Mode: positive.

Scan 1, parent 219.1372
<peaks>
pk 81.070 0.111 C6H9+ (loss of C8H10O2)
pk 95.085 0.416 C7H11+ (loss of C7H8O2)
pk 109.101 0.171 C8H13+ (loss of C6H6O2)
pk 119.085 0.094 C9H11+ (loss of C5H8O2)
pk 121.101 0.107 C9H13+ (loss of C5H6O2)
pk 131.085 0.111 C10H11+ (loss of C4H8O2)
pk 133.101 0.199 C10H13+ (loss of C4H6O2)
pk 145.101 0.135 C11H13+ (loss of C3H6O2)
pk 159.117 0.180 C12H15+ (loss of C2H4O2)
pk 161.132 0.137 C12H17+ (loss of C2H2O2)
pk 173.132 0.453 C13H17+ (loss of CH2O2)
pk 201.127 0.218 C14H17O+ (loss of H2O)
pk 201.164 0.208
pk 219.138 1.000 C14H19O2+ precursor
</peaks>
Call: Composition C14H19O2+; not identified further. (p = 1.00). It comes off at 17.9 min.

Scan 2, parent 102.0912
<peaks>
pk 56.050 0.050 C3H6N+ (loss of C2H6O)
pk 57.070 0.020 C4H9+ (loss of CH3NO)
pk 58.065 0.155 C3H8N+ (loss of C2H4O)
pk 60.044 0.011 C2H6NO+ (loss of C3H6)
pk 60.962 0.007
pk 72.081 0.030 C4H10N+ (loss of CH2O)
pk 74.060 0.146 C3H8NO+ (loss of C2H4)
pk 74.096 0.166 C4H12N+ (loss of CO)
pk 82.065 0.008
pk 84.044 0.012
pk 84.080 0.008 C5H10N+ (loss of H2O)
pk 85.028 0.050
pk 96.000 0.007
pk 102.091 1.000 C5H12NO+ precursor
</peaks>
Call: Composition C5H12NO+; not identified further. (p = 1.00). It comes off at 18.0 min.

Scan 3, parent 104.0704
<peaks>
pk 52.075 0.025
pk 54.959 0.025
pk 56.050 1.000 C3H6N+ (loss of CH4O2)
pk 57.034 0.053 C3H5O+ (loss of CH5NO)
pk 58.065 0.414 C3H8N+ (loss of CH2O2)
pk 62.060 0.033
pk 72.044 0.118 C3H6NO+ (loss of CH4O)
pk 74.060 0.053 C3H8NO+ (loss of CH2O)
pk 74.912 0.026
pk 76.076 0.040 C3H10NO+ (loss of CO)
pk 86.060 0.091 C4H8NO+ (loss of H2O)
pk 87.068 0.121
pk 104.071 0.445 C4H10NO2+ precursor
</peaks>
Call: Composition C4H10NO2+; not identified further. (p = 1.00). It comes off at 18.0 min.

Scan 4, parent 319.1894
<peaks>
pk 107.085 0.193 C8H11+
pk 109.101 0.149 C8H13+
pk 121.101 0.248 C9H13+ (loss of C10H14O4)
pk 135.117 0.156 C10H15+ (loss of C9H12O4)
pk 139.112 0.176 C9H15O+ (loss of C10H12O3)
pk 163.112 0.193 C11H15O+ (loss of C8H12O3)
pk 181.122 0.291 C11H17O2+ (loss of C8H10O2)
pk 259.169 0.150 C17H23O2+ (loss of C2H4O2)
pk 273.184 0.271 C18H25O2+ (loss of CH2O2)
pk 283.169 0.182 C19H23O2+ (loss of 2 H2O)
pk 283.205 0.156
pk 301.179 0.310 C19H25O3+ (loss of H2O)
pk 301.216 0.289
pk 319.189 1.000 C19H27O4+ precursor
</peaks>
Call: Composition C19H27O4+; not identified further. (p = 0.99). It comes off at 18.1 min.

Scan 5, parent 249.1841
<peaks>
pk 119.085 0.164 C9H11+ (loss of C7H14O2)
pk 133.101 0.130 C10H13+ (loss of C6H12O2)
pk 147.117 0.119 C11H15+ (loss of C5H10O2)
pk 161.096 0.631 C11H13O+ (loss of C5H12O)
pk 161.132 0.111 C12H17+ (loss of C4H8O2)
pk 175.148 0.178 C13H19+ (loss of C3H6O2)
pk 189.127 0.135 C13H17O+ (loss of C3H8O)
pk 189.163 0.208 C14H21+ (loss of C2H4O2)
pk 203.143 0.128 C14H19O+ (loss of C2H6O)
pk 203.179 0.116 C15H23+ (loss of CH2O2)
pk 231.116 0.163
pk 231.137 0.242
pk 231.174 0.609 C16H23O+ (loss of H2O)
pk 249.184 1.000 C16H25O2+ precursor
</peaks>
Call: Composition C16H25O2+; not identified further. (p = 1.00). It comes off at 18.1 min.

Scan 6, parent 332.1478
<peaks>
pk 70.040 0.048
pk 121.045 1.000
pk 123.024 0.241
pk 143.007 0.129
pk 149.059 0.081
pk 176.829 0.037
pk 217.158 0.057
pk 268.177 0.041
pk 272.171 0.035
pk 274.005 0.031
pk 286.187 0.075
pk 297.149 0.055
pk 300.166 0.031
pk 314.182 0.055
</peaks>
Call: Unassigned. It comes off at 18.0 min.

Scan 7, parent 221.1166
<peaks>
pk 57.070 0.093 C4H9+ (loss of C9H8O3)
pk 125.060 0.036 C7H9O2+ (loss of C6H8O)
pk 133.101 0.040 C10H13+ (loss of C3H4O3)
pk 137.060 0.173 C8H9O2+ (loss of C5H8O)
pk 143.085 0.039 C11H11+ (loss of C2H6O3)
pk 147.117 0.031 C11H15+ (loss of C2H2O3)
pk 151.112 0.053 C10H15O+ (loss of C3H2O2)
pk 161.132 0.058
pk 165.054 0.274 C9H9O3+ (loss of C4H8)
pk 175.112 0.052 C12H15O+ (loss of CH2O2)
pk 175.148 0.049
pk 193.122 0.257 C12H17O2+ (loss of CO)
pk 203.143 0.033
pk 221.117 1.000 C13H17O3+ precursor
</peaks>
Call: Composition C13H17O3+; not identified further. (p = 1.00). It comes off at 18.0 min.

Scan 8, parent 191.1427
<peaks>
pk 67.054 0.048 C5H7+ (loss of C8H12O)
pk 81.070 0.045 C6H9+ (loss of C7H10O)
pk 95.086 0.051 C7H11+ (loss of C6H8O)
pk 107.085 0.055 C8H11+ (loss of C5H8O)
pk 121.101 0.062 C9H13+ (loss of C4H6O)
pk 131.085 0.092 C10H11+ (loss of C3H8O)
pk 133.101 0.053 C10H13+ (loss of C3H6O)
pk 135.117 0.065 C10H15+ (loss of C3H4O)
pk 145.101 0.065 C11H13+ (loss of C2H6O)
pk 147.117 0.103 C11H15+ (loss of C2H4O)
pk 149.132 0.059 C11H17+ (loss of C2H2O)
pk 163.148 0.037 C12H19+ (loss of CO)
pk 173.132 0.339 C13H17+ (loss of H2O)
pk 191.143 1.000 C13H19O+ precursor
</peaks>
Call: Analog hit: b-Caryophyllene oxide | C=C1CCC2OC2(C)CCC2C1CC2(C)C | [M+H]+ | delta -30.0470 | -C2H6. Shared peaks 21, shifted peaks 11. Formula C13H18O, [M+H]+. The link is tentative. It comes off at 18.1 min.

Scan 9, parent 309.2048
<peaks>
pk 57.070 0.161 C4H9+
pk 85.028 0.757 C4H5O2+
pk 95.086 0.090 C7H11+
pk 115.039 1.000 C5H7O3+ (loss of C13H22O)
pk 121.101 0.084 C9H13+ (loss of C9H16O4)
pk 161.096 0.100 C11H13O+ (loss of C7H16O3)
pk 175.112 0.187 C12H15O+ (loss of C6H14O3)
pk 193.122 0.196 C12H17O2+ (loss of C6H12O2)
pk 203.106 0.138
pk 221.117 0.939 C13H17O3+ (loss of C5H12O)
pk 253.143 0.196 C14H21O4+ (loss of C4H8)
pk 291.139 0.109
pk 291.195 0.100 C18H27O3+ (loss of H2O)
pk 309.204 0.340 C18H29O4+ precursor
</peaks>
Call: Composition C18H29O4+; not identified further. (p = 0.99). It comes off at 18.0 min.

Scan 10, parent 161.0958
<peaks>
pk 81.070 0.031 C6H9+ (loss of C5H4O)
pk 91.054 0.058 C7H7+ (loss of C4H6O)
pk 96.938 0.029
pk 101.060 0.030
pk 105.070 0.194 C8H9+ (loss of C3H4O)
pk 114.948 0.039
pk 119.085 0.254 C9H11+ (loss of C2H2O)
pk 129.054 0.032
pk 132.959 0.069
pk 133.065 0.218 C9H9O+ (loss of C2H4)
pk 133.101 0.187 C10H13+ (loss of CO)
pk 143.085 0.044 C11H11+ (loss of H2O)
pk 146.974 0.109
pk 161.096 1.000 C11H13O+ precursor
</peaks>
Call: Composition C11H13O+; not identified further. (p = 0.99). It comes off at 18.1 min.

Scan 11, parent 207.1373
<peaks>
pk 95.085 0.164 C7H11+ (loss of C6H8O2)
pk 109.101 0.177 C8H13+ (loss of C5H6O2)
pk 119.085 0.206 C9H11+ (loss of C4H8O2)
pk 133.101 0.194 C10H13+ (loss of C3H6O2)
pk 137.059 0.150 C8H9O2+ (loss of C5H10)
pk 147.117 0.416 C11H15+ (loss of C2H4O2)
pk 149.096 0.188 C10H13O+ (loss of C3H6O)
pk 149.132 0.155 C11H17+ (loss of C2H2O2)
pk 151.112 0.149 C10H15O+ (loss of C3H4O)
pk 161.132 0.296 C12H17+ (loss of CH2O2)
pk 165.127 0.703 C11H17O+ (loss of C2H2O)
pk 189.127 0.200 C13H17O+ (loss of H2O)
pk 189.163 0.363
pk 207.138 1.000 C13H19O2+ precursor
</peaks>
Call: Composition C13H19O2+; not identified further. (p = 0.99). It comes off at 18.0 min.

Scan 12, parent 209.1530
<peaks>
pk 93.070 0.106 C7H9+ (loss of C6H12O2)
pk 95.085 0.105 C7H11+ (loss of C6H10O2)
pk 107.085 0.138 C8H11+ (loss of C5H10O2)
pk 109.101 0.076 C8H13+ (loss of C5H8O2)
pk 121.101 0.094 C9H13+ (loss of C4H8O2)
pk 135.117 0.216 C10H15+ (loss of C3H6O2)
pk 147.117 0.069 C11H15+ (loss of C2H6O2)
pk 149.096 0.081 C10H13O+ (loss of C3H8O)
pk 149.132 0.586 C11H17+ (loss of C2H4O2)
pk 163.111 0.089 C11H15O+ (loss of C2H6O)
pk 163.148 0.249 C12H19+ (loss of CH2O2)
pk 173.132 0.089 C13H17+ (loss of 2 H2O)
pk 191.143 0.261 C13H19O+ (loss of H2O)
pk 209.153 1.000 C13H21O2+ precursor
</peaks>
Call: Composition C13H21O2+; not identified further. (p = 1.00). It comes off at 18.0 min.

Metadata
Mass spectrometer: Q Exactive HF
Method: LC-HRMS Q Exactive HF, positive mode
Material: river surface water
Setting: river, Luxembourg monitoring
Extract: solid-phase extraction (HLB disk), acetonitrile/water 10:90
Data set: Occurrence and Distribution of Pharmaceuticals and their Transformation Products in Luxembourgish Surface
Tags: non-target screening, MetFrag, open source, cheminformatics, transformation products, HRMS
